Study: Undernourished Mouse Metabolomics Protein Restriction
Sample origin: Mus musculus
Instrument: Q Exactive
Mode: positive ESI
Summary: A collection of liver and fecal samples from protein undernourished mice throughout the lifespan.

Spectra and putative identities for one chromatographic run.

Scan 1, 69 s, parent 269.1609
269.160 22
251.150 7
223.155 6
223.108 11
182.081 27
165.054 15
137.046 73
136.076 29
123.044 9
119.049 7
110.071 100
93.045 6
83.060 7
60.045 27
Ion C12H21N4O3+, likely [M+H]+ of C12H20N4O3; structure open. Class: Carboxylic acids and derivatives.
Peaks: 60.045 = C2H6NO+ | 83.060 = C4H7N2+ (loss of C8H14N2O3) | 93.045 = C5H5N2+ (loss of C7H16N2O3) | 110.071 = C5H8N3+ (loss of C7H13NO3) | 119.049 = C8H7O+ (loss of C4H14N4O2) | 123.044 = C7H7O2+ (loss of C5H14N4O) | 136.076 = C8H10NO+ (loss of C4H11N3O2) | 137.046 = C5H5N4O+ (loss of C7H16O2) | 165.054 = C9H9O3+ (loss of C3H12N4) | 182.081 = C9H12NO3+ (loss of C3H9N3) | 223.108 = C11H15N2O3+ (loss of CH6N2) | 223.155 = C11H19N4O+ (loss of CH2O2) | 251.150 = C12H19N4O2+ (loss of H2O) | 269.160 = C12H21N4O3+ precursor

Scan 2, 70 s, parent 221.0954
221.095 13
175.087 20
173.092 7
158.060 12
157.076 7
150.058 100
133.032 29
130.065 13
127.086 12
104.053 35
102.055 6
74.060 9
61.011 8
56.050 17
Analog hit: Met-C4:0 | CCCC(=O)NC(CCSC)C(=O)O | [M+H]+ | delta +0.9952 | +N -CH. 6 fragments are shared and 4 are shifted. That gives C8H16N2O3S ([M+H]+). The link is tentative.
Peaks: 56.050 = C3H6N+ (loss of C5H11NO3S) | 61.011 = C2H5S+ (loss of C6H12N2O3) | 74.060 = C3H8NO+ (loss of C5H9NO2S) | 102.055 = C4H8NO2+ (loss of C4H9NOS) | 104.053 = C4H10NS+ (loss of C4H7NO3) | 127.086 = C6H11N2O+ (loss of C2H6O2S) | 133.032 = C5H9O2S+ (loss of C3H8N2O) | 150.058 = C5H12NO2S+ (loss of C3H5NO) | 173.092 = C7H13N2O3+ (loss of CH4S) | 221.095 = C8H17N2O3S+ precursor

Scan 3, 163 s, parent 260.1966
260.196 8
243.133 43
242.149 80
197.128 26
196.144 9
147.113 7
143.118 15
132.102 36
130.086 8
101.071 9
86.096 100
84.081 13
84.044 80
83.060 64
Ion C12H26N3O3+, likely [M+H]+ of C12H25N3O3; structure open.
Possible structures for C12H25N3O3 [M+H]+ (probability): 13% leucyllysine, CC(C)CC(N)C(=O)NC(CCCCN)C(=O)O | 4% isoleucyl-lysine, CCC(C)C(N)C(=O)NC(CCCCN)C(=O)O | 83% something else
Peaks: 83.060 = C4H7N2+ (loss of C8H19NO3) | 84.044 = C4H6NO+ (loss of C8H20N2O2) | 84.081 = C5H10N+ (loss of C7H16N2O3) | 86.096 = C5H12N+ (loss of C7H14N2O3) | 101.071 = C4H9N2O+ (loss of C8H17NO2) | 130.086 = C6H12NO2+ (loss of C6H14N2O) | 132.102 = C6H14NO2+ (loss of C6H12N2O) | 143.118 = C7H15N2O+ (loss of C5H11NO2) | 147.113 = C6H15N2O2+ (loss of C6H11NO) | 196.144 = C10H18N3O+ (loss of C2H8O2) | 197.128 = C10H17N2O2+ (loss of C2H9NO) | 260.196 = C12H26N3O3+ precursor

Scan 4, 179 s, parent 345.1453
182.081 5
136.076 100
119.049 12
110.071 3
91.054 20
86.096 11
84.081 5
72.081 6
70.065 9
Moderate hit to Tyr-Tyr, NC(Cc1ccc(O)cc1)C(O)=NC(Cc1ccc(O)cc1)C(=O)O; C18H20N2O5 as [M+H]+. The formula is firmer than the structure. (Carboxylic acids and derivatives).
Peaks: 91.054 = C7H7+ | 119.049 = C8H7O+ | 136.076 = C8H10NO+ | 182.081 = C9H12NO3+ (loss of C9H9NO2)

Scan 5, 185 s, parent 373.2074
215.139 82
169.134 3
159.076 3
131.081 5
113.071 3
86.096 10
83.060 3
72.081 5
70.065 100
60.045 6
Ion C16H29N4O6+, likely [M+H]+ of C16H28N4O6; structure open. Class: Polypeptides.
Possible structures for C16H28N4O6 [M+H]+ (probability): 6% CC(NC(=O)C(N)CO)C(=O)N1CCCC1C(=O)NC(C(=O)O)C(C)C (in silico) | 6% CC(N)C(=O)NC(CO)C(=O)N1CCCC1C(=O)NC(C(=O)O)C(C)C (in silico) | 88% something else
Peaks: 60.045 = C2H6NO+ | 70.065 = C4H8N+ | 72.081 = C4H10N+ | 86.096 = C5H12N+ | 131.081 = C5H11N2O2+ | 215.139 = C10H19N2O3+ (loss of C6H10N2O3)

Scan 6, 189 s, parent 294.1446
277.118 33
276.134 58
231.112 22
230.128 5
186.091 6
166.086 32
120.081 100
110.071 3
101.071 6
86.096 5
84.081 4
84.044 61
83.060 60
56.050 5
The ion is C14H20N3O4+.
Peaks: 56.050 = C3H6N+ | 83.060 = C4H7N2+ | 84.044 = C4H6NO+ | 84.081 = C5H10N+ | 86.096 = C5H12N+ | 101.071 = C4H9N2O+ (loss of C10H11NO3) | 120.081 = C8H10N+ (loss of C6H10N2O4) | 166.086 = C9H12NO2+ (loss of C5H8N2O2) | 186.091 = C12H12NO+ (loss of C2H8N2O3) | 230.128 = C13H16N3O+ (loss of CH2O2 + H2O) | 231.112 = C13H15N2O2+ (loss of CH5NO2) | 276.134 = C14H18N3O3+ (loss of H2O) | 277.118 = C14H17N2O4+ (loss of NH3)

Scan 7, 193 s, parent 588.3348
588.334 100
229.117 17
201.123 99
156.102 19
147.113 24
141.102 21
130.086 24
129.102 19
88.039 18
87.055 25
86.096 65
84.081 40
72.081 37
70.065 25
Ion C25H46N7O9+, likely [M+H]+ of C25H45N7O9; structure open. Class: Carboxylic acids and derivatives.
Peaks: 70.065 = C4H8N+ | 72.081 = C4H10N+ | 84.081 = C5H10N+ | 86.096 = C5H12N+ | 87.055 = C3H7N2O+ | 88.039 = C3H6NO2+ | 129.102 = C6H13N2O+ | 130.086 = C6H12NO2+ | 141.102 = C7H13N2O+ | 147.113 = C6H15N2O2+ | 156.102 = C8H14NO2+ | 201.123 = C9H17N2O3+ | 229.117 = C10H17N2O4+ | 588.334 = C25H46N7O9+ precursor

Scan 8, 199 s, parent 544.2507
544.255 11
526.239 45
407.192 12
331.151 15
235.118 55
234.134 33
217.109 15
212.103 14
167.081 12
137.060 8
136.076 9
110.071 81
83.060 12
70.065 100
Ion C25H34N7O7+, likely [M+H]+ of C25H33N7O7; structure open. Class: Polypeptides.
Possible structures for C25H33N7O7 [M+H]+ (probability): 22% COC(=O)C(Cc1ccc(O)cc1)NC(=O)C(CC(N)=O)NC(=O)C1CCCN1C(=O)C(N)Cc1cnc[nH]1 (in silico) | 78% something else
Peaks: 70.065 = C4H8N+ | 83.060 = C4H7N2+ | 110.071 = C5H8N3+ | 136.076 = C8H10NO+ | 137.060 = C8H9O2+ | 167.081 = C8H11N2O2+ | 212.103 = C9H14N3O3+ | 217.109 = C11H13N4O+ | 234.134 = C11H16N5O+ | 235.118 = C11H15N4O2+ | 407.192 = C19H27N4O6+ (loss of C6H7N3O) | 526.239 = C25H32N7O6+ (loss of H2O) | 544.255 = C25H34N7O7+ precursor

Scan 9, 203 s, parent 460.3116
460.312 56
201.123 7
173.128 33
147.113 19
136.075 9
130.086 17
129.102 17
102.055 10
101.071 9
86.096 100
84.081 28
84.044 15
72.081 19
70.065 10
Ion C21H42N5O6+, likely [M+H]+ of C21H41N5O6; structure open. Class: Polypeptides.
Peaks: 70.065 = C4H8N+ | 72.081 = C4H10N+ | 84.044 = C4H6NO+ | 84.081 = C5H10N+ | 86.096 = C5H12N+ | 101.071 = C4H9N2O+ | 102.055 = C4H8NO2+ | 129.102 = C6H13N2O+ | 130.086 = C6H12NO2+ | 136.075 = C8H10NO+ | 147.113 = C6H15N2O2+ | 173.128 = C8H17N2O2+ | 201.123 = C9H17N2O3+ | 460.312 = C21H42N5O6+ precursor

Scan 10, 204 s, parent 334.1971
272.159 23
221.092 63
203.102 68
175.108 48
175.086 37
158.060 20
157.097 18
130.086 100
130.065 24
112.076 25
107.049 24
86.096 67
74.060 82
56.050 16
Ion C14H28N3O6+, likely [M+H]+ of C14H27N3O6; structure open.
Peaks: 56.050 = C3H6N+ | 74.060 = C3H8NO+ | 86.096 = C5H12N+ | 107.049 = C7H7O+ | 112.076 = C6H10NO+ | 130.065 = C9H8N+ | 130.086 = C6H12NO2+ | 157.097 = C7H13N2O2+ (loss of C7H15NO4) | 158.060 = C10H8NO+ (loss of C4H20N2O5) | 175.086 = C10H11N2O+ (loss of C4H17NO5) | 175.108 = C7H15N2O3+ (loss of C7H13NO3) | 203.102 = C8H15N2O4+ (loss of C6H13NO2) | 221.092 = C11H13N2O3+ (loss of C3H15NO3)

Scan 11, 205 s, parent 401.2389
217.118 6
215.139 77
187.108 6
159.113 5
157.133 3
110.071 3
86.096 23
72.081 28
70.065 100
Ion C18H33N4O6+, likely [M+H]+ of C18H32N4O6; structure open.
Possible structures for C18H32N4O6 [M+H]+ (probability): 7% CC(C)C(N)C(=O)NC(CO)C(=O)N1CCCC1C(=O)NC(C(=O)O)C(C)C (in silico) | 4% CC(C)C(NC(=O)C1CCCN1C(=O)C(NC(=O)C(N)CO)C(C)C)C(=O)O (in silico) | 89% something else
Peaks: 70.065 = C4H8N+ | 72.081 = C4H10N+ | 86.096 = C5H12N+ | 159.113 = C7H15N2O2+ | 187.108 = C8H15N2O3+ | 215.139 = C10H19N2O3+ (loss of C8H14N2O3) | 217.118 = C9H17N2O4+ (loss of C9H16N2O2)

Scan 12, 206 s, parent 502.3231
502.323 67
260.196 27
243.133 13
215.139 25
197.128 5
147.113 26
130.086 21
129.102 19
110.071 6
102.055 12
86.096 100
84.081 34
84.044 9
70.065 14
The ion is C23H44N5O7+. Class: Polypeptides.
Peaks: 70.065 = C4H8N+ | 84.044 = C4H6NO+ | 84.081 = C5H10N+ | 86.096 = C5H12N+ | 102.055 = C4H8NO2+ | 110.071 = C5H8N3+ | 129.102 = C6H13N2O+ | 130.086 = C6H12NO2+ | 147.113 = C6H15N2O2+ | 197.128 = C10H17N2O2+ | 215.139 = C10H19N2O3+ | 243.133 = C11H19N2O4+ | 260.196 = C12H26N3O3+ | 502.323 = C23H44N5O7+ precursor

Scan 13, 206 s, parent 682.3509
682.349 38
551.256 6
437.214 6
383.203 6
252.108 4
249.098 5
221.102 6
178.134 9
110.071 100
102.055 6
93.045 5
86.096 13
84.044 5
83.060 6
Ion C29H48N9O10+, likely [M+H]+ of C29H47N9O10; structure open. Class: Polypeptides.
Peaks: 83.060 = C4H7N2+ | 84.044 = C4H6NO+ | 86.096 = C5H12N+ | 93.045 = C5H5N2+ | 102.055 = C4H8NO2+ | 110.071 = C5H8N3+ | 178.134 = C10H16N3+ | 249.098 = C11H13N4O3+ | 551.256 = C23H35N8O8+ (loss of C6H13NO2) | 682.349 = C29H48N9O10+ precursor

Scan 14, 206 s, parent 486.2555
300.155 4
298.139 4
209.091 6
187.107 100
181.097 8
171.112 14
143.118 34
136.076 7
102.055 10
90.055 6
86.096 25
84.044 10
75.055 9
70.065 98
Ion C21H36N5O8+, likely [M+H]+ of C21H35N5O8; structure open.
Peaks: 70.065 = C4H8N+ | 75.055 = C2H7N2O+ | 84.044 = C4H6NO+ | 86.096 = C5H12N+ | 90.055 = C3H8NO2+ | 102.055 = C4H8NO2+ | 136.076 = C8H10NO+ | 143.118 = C7H15N2O+ | 171.112 = C8H15N2O2+ | 181.097 = C9H13N2O2+ | 187.107 = C8H15N2O3+ | 209.091 = C10H13N2O3+ | 300.155 = C13H22N3O5+ (loss of C8H14N2O3)

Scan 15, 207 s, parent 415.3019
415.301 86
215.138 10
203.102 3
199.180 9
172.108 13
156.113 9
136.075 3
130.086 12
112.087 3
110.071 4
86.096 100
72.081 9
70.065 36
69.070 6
Level 3: related to the [M+H]+ ion of leucylleucylarginine, CC(C)CC(N)C(=O)NC(CC(C)C)C(=O)NC(CCCN=C(N)N)C(=O)O, with +CH2 (+14.0157 Da). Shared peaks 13, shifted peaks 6. Ion C19H39N6O4+, neutral C19H38N6O4. The formula is firmer than the structure.
Peaks: 69.070 = C5H9+ | 70.065 = C4H8N+ | 72.081 = C4H10N+ | 86.096 = C5H12N+ | 110.071 = C5H8N3+ | 112.087 = C5H10N3+ | 130.086 = C6H12NO2+ | 156.113 = C7H14N3O+ | 172.108 = C7H14N3O2+ | 199.180 = C11H23N2O+ | 203.102 = C8H15N2O4+ | 215.138 = C10H19N2O3+ | 415.301 = C19H39N6O4+ precursor

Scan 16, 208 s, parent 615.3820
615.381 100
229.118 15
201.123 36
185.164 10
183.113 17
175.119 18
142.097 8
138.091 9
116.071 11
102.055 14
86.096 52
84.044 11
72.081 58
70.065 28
Ion C27H51N8O8+, likely [M+H]+ of C27H50N8O8; structure open. Class: Polypeptides.
Possible structures for C27H50N8O8 [M+H]+ (probability): 11% CC(C)CC(NC(=O)C(NC(=O)C(N)CCC(=O)O)C(C)C)C(=O)NC(C(=O)NC(CCCNC(=N)N)C(=O)O)C(C)C (in silico) | 89% something else
Peaks: 70.065 = C4H8N+ | 72.081 = C4H10N+ | 84.044 = C4H6NO+ | 86.096 = C5H12N+ | 102.055 = C4H8NO2+ | 116.071 = C5H10NO2+ | 138.091 = C8H12NO+ | 142.097 = C6H12N3O+ | 175.119 = C6H15N4O2+ | 183.113 = C9H15N2O2+ | 185.164 = C10H21N2O+ | 201.123 = C9H17N2O3+ | 229.118 = C10H17N2O4+ | 615.381 = C27H51N8O8+ precursor

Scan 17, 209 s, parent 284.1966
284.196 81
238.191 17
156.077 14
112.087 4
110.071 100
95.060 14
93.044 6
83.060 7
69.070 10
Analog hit: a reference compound | CCCCCC(CC)NC(Cc1cnc[nH]1)C(=O)O | [M+H]+ | delta +15.9949 | +O. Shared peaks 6, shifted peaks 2. That gives C14H25N3O3 ([M+H]+). Most simply an extra oxygen (hydroxylated or oxidized form), position undetermined. The link is tentative.
Peaks: 83.060 = C4H7N2+ | 93.044 = C5H5N2+ (loss of C9H21NO3) | 95.060 = C5H7N2+ (loss of C9H19NO3) | 110.071 = C5H8N3+ (loss of C9H18O3) | 112.087 = C5H10N3+ (loss of C9H16O3) | 156.077 = C6H10N3O2+ (loss of C8H16O) | 238.191 = C13H24N3O+ (loss of CH2O2) | 284.196 = C14H26N3O3+ precursor

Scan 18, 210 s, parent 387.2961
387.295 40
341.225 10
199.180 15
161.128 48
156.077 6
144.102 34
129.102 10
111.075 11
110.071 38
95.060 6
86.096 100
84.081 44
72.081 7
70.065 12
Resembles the [M+H]+ spectrum of isoleucylisoleucyllysine (CCC(C)C(N)C(=O)NC(C(=O)NC(CCCCN)C(=O)O)C(C)CC, m/z 373.2809); the precursor differs by +CH2. (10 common, 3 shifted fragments) So [M+H]+ of C19H38N4O4. Most simply one more CH2 (methylated form or homolog), position undetermined. The scaffold is a hypothesis.
Peaks: 70.065 = C4H8N+ | 72.081 = C4H10N+ | 84.081 = C5H10N+ | 86.096 = C5H12N+ | 110.071 = C5H8N3+ | 129.102 = C6H13N2O+ | 144.102 = C7H14NO2+ | 156.077 = C6H10N3O2+ | 161.128 = C7H17N2O2+ | 199.180 = C11H23N2O+ (loss of C8H16N2O3) | 387.295 = C19H39N4O4+ precursor

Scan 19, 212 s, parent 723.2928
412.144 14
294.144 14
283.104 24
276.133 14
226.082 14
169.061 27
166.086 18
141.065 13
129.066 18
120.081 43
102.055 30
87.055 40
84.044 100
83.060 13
Formula only (level 4): C29H46N4O17, [M+H]+.
Peaks: 83.060 = C4H7N2+ | 84.044 = C4H6NO+ | 87.055 = C3H7N2O+ | 102.055 = C4H8NO2+ | 120.081 = C8H10N+ | 129.066 = C5H9N2O2+ | 141.065 = C6H9N2O2+ | 166.086 = C9H12NO2+ | 169.061 = C7H9N2O3+ | 226.082 = C9H12N3O4+ | 276.133 = C14H18N3O3+ | 283.104 = C11H15N4O5+ | 294.144 = C14H20N3O4+ | 412.144 = C15H26NO12+

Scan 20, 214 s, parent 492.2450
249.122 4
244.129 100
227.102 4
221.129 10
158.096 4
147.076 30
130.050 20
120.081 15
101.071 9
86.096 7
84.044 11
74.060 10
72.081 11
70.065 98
The ion is C23H34N5O7+. Class: Polypeptides.
Peaks: 70.065 = C4H8N+ | 72.081 = C4H10N+ | 74.060 = C3H8NO+ | 84.044 = C4H6NO+ | 86.096 = C5H12N+ | 101.071 = C4H9N2O+ | 120.081 = C8H10N+ | 130.050 = C5H8NO3+ | 147.076 = C5H11N2O3+ | 158.096 = C11H12N+ | 221.129 = C12H17N2O2+ | 244.129 = C10H18N3O4+ | 249.122 = C13H17N2O3+

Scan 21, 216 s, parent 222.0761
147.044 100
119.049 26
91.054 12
The ion is C11H12NO4+.
Peaks: 91.054 = C7H7+ (loss of C4H5NO4) | 119.049 = C8H7O+ (loss of C3H5NO3) | 147.044 = C9H7O2+ (loss of C2H5NO2)

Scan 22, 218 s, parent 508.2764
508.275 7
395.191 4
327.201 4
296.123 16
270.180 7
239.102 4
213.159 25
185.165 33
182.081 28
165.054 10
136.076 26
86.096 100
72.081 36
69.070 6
Ion C24H38N5O7+, likely [M+H]+ of C24H37N5O7; structure open. Class: Polypeptides.
Possible structures for C24H37N5O7 [M+H]+ (probability): 20% CCC(C)C(N)C(=O)NC(C(=O)NCC(=O)NCC(=O)NC(Cc1ccc(O)cc1)C(=O)O)C(C)C (in silico) | 80% something else
Peaks: 69.070 = C5H9+ | 72.081 = C4H10N+ | 86.096 = C5H12N+ | 136.076 = C8H10NO+ | 165.054 = C9H9O3+ | 182.081 = C9H12NO3+ | 185.165 = C10H21N2O+ | 213.159 = C11H21N2O2+ | 239.102 = C11H15N2O4+ | 270.180 = C13H24N3O3+ | 296.123 = C13H18N3O5+ | 395.191 = C18H27N4O6+ (loss of C6H11NO) | 508.275 = C24H38N5O7+ precursor

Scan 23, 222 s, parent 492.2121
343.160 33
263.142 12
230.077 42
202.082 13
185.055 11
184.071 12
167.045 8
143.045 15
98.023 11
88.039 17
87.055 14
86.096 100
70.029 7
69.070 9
Ion C19H34N5O8S+, likely [M+H]+ of C19H33N5O8S; structure open. Class: Polypeptides.
Possible structures for C19H33N5O8S [M+H]+ (probability): 13% CSCCC(NC(=O)C(CC(C)C)NC(=O)C(CC(=O)O)NC(=O)C(N)CC(N)=O)C(=O)O (in silico) | 7% CCC(C)C(NC(=O)C(CC(=O)O)NC(=O)C(N)CC(N)=O)C(=O)NC(CCSC)C(=O)O (in silico) | 80% something else
Peaks: 69.070 = C5H9+ | 70.029 = C3H4NO+ | 86.096 = C5H12N+ | 87.055 = C3H7N2O+ | 88.039 = C3H6NO2+ | 98.023 = C4H4NO2+ | 143.045 = C5H7N2O3+ | 167.045 = C7H7N2O3+ | 184.071 = C7H10N3O3+ | 185.055 = C7H9N2O4+ | 202.082 = C7H12N3O4+ | 230.077 = C8H12N3O5+ | 263.142 = C11H23N2O3S+ | 343.160 = C14H23N4O6+ (loss of C5H11NO2S)

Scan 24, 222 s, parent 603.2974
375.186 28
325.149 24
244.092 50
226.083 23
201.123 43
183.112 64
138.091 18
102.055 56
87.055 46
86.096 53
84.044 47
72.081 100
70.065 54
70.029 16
Ion C25H43N6O11+, likely [M+H]+ of C25H42N6O11; structure open.
Peaks: 70.029 = C3H4NO+ | 70.065 = C4H8N+ | 72.081 = C4H10N+ | 84.044 = C4H6NO+ | 86.096 = C5H12N+ | 87.055 = C3H7N2O+ | 102.055 = C4H8NO2+ | 138.091 = C8H12NO+ | 183.112 = C9H15N2O2+ | 201.123 = C9H17N2O3+ | 226.083 = C11H14O5+• | 244.092 = C9H14N3O5+

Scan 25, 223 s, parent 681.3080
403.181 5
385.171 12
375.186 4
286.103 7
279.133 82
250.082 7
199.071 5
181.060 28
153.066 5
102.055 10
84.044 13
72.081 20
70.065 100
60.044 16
Ion C30H45N6O12+, likely [M+H]+ of C30H44N6O12; structure open. Class: Polypeptides.
Possible structures for C30H44N6O12 [M+H]+ (probability): 19% CC(C)C(NC(=O)C(CO)NC(=O)C(CO)NC(=O)C(N)CCC(=O)O)C(=O)N1CCCC1C(=O)NC(Cc1ccc(O)cc1)C(=O)O (in silico) | 81% something else
Peaks: 60.044 = C2H6NO+ | 70.065 = C4H8N+ | 72.081 = C4H10N+ | 84.044 = C4H6NO+ | 102.055 = C4H8NO2+ | 153.066 = C7H9N2O2+ | 181.060 = C8H9N2O3+ | 199.071 = C8H11N2O4+ | 250.082 = C11H12N3O4+ | 279.133 = C14H19N2O4+ | 286.103 = C11H16N3O6+

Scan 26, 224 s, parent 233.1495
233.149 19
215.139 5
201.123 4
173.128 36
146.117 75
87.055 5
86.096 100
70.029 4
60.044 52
Level 3: related to the [M+H]+ ion of Serylleucine, CC(C)CC(NC(=O)C(N)CO)C(=O)O, with +CH2 (+14.0157 Da). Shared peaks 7, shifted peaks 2. So [M+H]+ of C10H20N2O4. Reads as one more CH2 (methylated form or homolog). The formula is firmer than the structure.
Peaks: 60.044 = C2H6NO+ (loss of C8H15NO3) | 70.029 = C3H4NO+ (loss of C7H17NO3) | 86.096 = C5H12N+ (loss of C5H9NO4) | 87.055 = C3H7N2O+ (loss of C7H14O3) | 146.117 = C7H16NO2+ (loss of C3H5NO2) | 173.128 = C8H17N2O2+ (loss of C2H4O2) | 201.123 = C9H17N2O3+ (loss of CH4O) | 215.139 = C10H19N2O3+ (loss of H2O) | 233.149 = C10H21N2O4+ precursor

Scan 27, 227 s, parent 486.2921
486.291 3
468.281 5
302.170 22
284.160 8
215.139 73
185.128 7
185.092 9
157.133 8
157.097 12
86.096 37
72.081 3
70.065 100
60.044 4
Ion C22H40N5O7+, likely [M+H]+ of C22H39N5O7; structure open. Class: Polypeptides.
Possible structures for C22H39N5O7 [M+H]+ (probability): 6% CC(C)CC(NC(=O)C(C)N)C(=O)NC(CO)C(=O)N1CCCC1C(=O)NC(C(=O)O)C(C)C (in silico) | 6% CC(C)CC(N)C(=O)NC(C)C(=O)NC(CO)C(=O)N1CCCC1C(=O)NC(C(=O)O)C(C)C (in silico) | 88% something else
Peaks: 70.065 = C4H8N+ | 86.096 = C5H12N+ | 157.097 = C7H13N2O2+ | 157.133 = C8H17N2O+ | 185.092 = C8H13N2O3+ | 185.128 = C9H17N2O2+ | 215.139 = C10H19N2O3+ | 284.160 = C13H22N3O4+ | 302.170 = C13H24N3O5+ (loss of C9H16N2O2) | 468.281 = C22H38N5O6+ (loss of H2O) | 486.291 = C22H40N5O7+ precursor

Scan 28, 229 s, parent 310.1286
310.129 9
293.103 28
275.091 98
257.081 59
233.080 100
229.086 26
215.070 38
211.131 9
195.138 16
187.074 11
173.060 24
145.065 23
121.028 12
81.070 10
The ion is C15H20NO6+.
Peaks: 81.070 = C6H9+ | 121.028 = C7H5O2+ (loss of C8H15NO4) | 145.065 = C10H9O+ (loss of C5H11NO5) | 173.060 = C11H9O2+ (loss of C4H11NO4) | 195.138 = C12H19O2+ (loss of C3HNO4) | 215.070 = C13H11O3+ (loss of C2H9NO3) | 229.086 = C14H13O3+ (loss of CH7NO3) | 233.080 = C13H13O4+ (loss of C2H7NO2) | 257.081 = C15H13O4+ (loss of 2 H2O + NH3) | 275.091 = C15H15O5+ (loss of H2O + NH3) | 293.103 = C15H17O6+ (loss of NH3) | 310.129 = C15H20NO6+ precursor

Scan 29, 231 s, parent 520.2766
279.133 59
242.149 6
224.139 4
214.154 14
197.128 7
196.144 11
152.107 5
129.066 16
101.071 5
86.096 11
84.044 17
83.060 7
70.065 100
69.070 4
Ion C25H38N5O7+, likely [M+H]+ of C25H37N5O7; structure open.
Possible structures for C25H37N5O7 [M+H]+ (probability): 17% CCC(C)C(NC(=O)C(N)CCC(N)=O)C(=O)N1CCCC1C(=O)NC(Cc1ccc(O)cc1)C(=O)O (in silico) | 83% something else
Peaks: 69.070 = C5H9+ | 70.065 = C4H8N+ | 83.060 = C4H7N2+ | 84.044 = C4H6NO+ | 86.096 = C5H12N+ | 101.071 = C4H9N2O+ | 129.066 = C5H9N2O2+ | 152.107 = C9H14NO+ | 196.144 = C10H18N3O+ | 197.128 = C10H17N2O2+ | 214.154 = C10H20N3O2+ | 242.149 = C11H20N3O3+ | 279.133 = C14H19N2O4+

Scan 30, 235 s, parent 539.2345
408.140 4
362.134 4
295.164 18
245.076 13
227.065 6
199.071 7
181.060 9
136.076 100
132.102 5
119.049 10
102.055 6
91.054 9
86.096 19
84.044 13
Ion C24H35N4O10+, likely [M+H]+ of C24H34N4O10; structure open. Class: Polypeptides.
Peaks: 84.044 = C4H6NO+ | 86.096 = C5H12N+ | 91.054 = C7H7+ | 102.055 = C4H8NO2+ | 119.049 = C8H7O+ | 132.102 = C6H14NO2+ | 136.076 = C8H10NO+ | 181.060 = C8H9N2O3+ | 199.071 = C8H11N2O4+ | 227.065 = C9H11N2O5+ | 245.076 = C9H13N2O6+ | 295.164 = C15H23N2O4+ | 362.134 = C17H20N3O6+ (loss of C7H15NO4) | 408.140 = C18H22N3O8+ (loss of C6H13NO2)

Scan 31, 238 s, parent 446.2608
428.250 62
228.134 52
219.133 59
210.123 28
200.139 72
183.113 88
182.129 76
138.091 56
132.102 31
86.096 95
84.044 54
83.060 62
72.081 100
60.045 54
Ion C19H36N5O7+, likely [M+H]+ of C19H35N5O7; structure open.
Possible structures for C19H35N5O7 [M+H]+ (probability): 7% CC(C)CC(NC(=O)C(CO)NC(=O)C(NC(=O)C(N)CCC(N)=O)C(C)C)C(=O)O (in silico) | 4% CCC(C)C(NC(=O)C(CO)NC(=O)C(NC(=O)C(N)CCC(N)=O)C(C)C)C(=O)O (in silico) | 89% something else
Peaks: 60.045 = C2H6NO+ | 72.081 = C4H10N+ | 83.060 = C4H7N2+ | 84.044 = C4H6NO+ | 86.096 = C5H12N+ | 132.102 = C6H14NO2+ | 138.091 = C8H12NO+ | 182.129 = C9H16N3O+ | 183.113 = C9H15N2O2+ | 200.139 = C9H18N3O2+ | 210.123 = C10H16N3O2+ | 219.133 = C9H19N2O4+ | 228.134 = C10H18N3O3+ | 428.250 = C19H34N5O6+ (loss of H2O)

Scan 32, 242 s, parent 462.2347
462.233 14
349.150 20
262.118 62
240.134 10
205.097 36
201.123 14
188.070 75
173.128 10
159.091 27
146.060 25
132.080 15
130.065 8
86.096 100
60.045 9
Ion C22H32N5O6+, likely [M+H]+ of C22H31N5O6; structure open. Class: Polypeptides.
Possible structures for C22H31N5O6 [M+H]+ (probability): 21% CCC(C)C(N)C(=O)NC(CO)C(=O)NCC(=O)NC(Cc1c[nH]c2ccccc12)C(=O)O (in silico) | 79% something else
Peaks: 60.045 = C2H6NO+ | 86.096 = C5H12N+ | 130.065 = C9H8N+ | 132.080 = C9H10N+ | 146.060 = C9H8NO+ | 159.091 = C10H11N2+ | 173.128 = C8H17N2O2+ | 188.070 = C11H10NO2+ | 201.123 = C9H17N2O3+ | 205.097 = C11H13N2O2+ | 240.134 = C11H18N3O3+ | 262.118 = C13H16N3O3+ | 349.150 = C16H21N4O5+ (loss of C6H11NO) | 462.233 = C22H32N5O6+ precursor

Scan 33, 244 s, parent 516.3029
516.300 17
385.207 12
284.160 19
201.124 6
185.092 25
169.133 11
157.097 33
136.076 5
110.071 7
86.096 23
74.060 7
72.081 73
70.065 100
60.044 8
Ion C23H42N5O8+, likely [M+H]+ of C23H41N5O8; structure open. Class: Polypeptides.
Peaks: 60.044 = C2H6NO+ | 70.065 = C4H8N+ | 72.081 = C4H10N+ | 74.060 = C3H8NO+ | 86.096 = C5H12N+ | 110.071 = C5H8N3+ | 136.076 = C8H10NO+ | 157.097 = C7H13N2O2+ | 169.133 = C9H17N2O+ | 185.092 = C8H13N2O3+ | 201.124 = C9H17N2O3+ | 284.160 = C13H22N3O4+ | 385.207 = C17H29N4O6+ (loss of C6H13NO2) | 516.300 = C23H42N5O8+ precursor
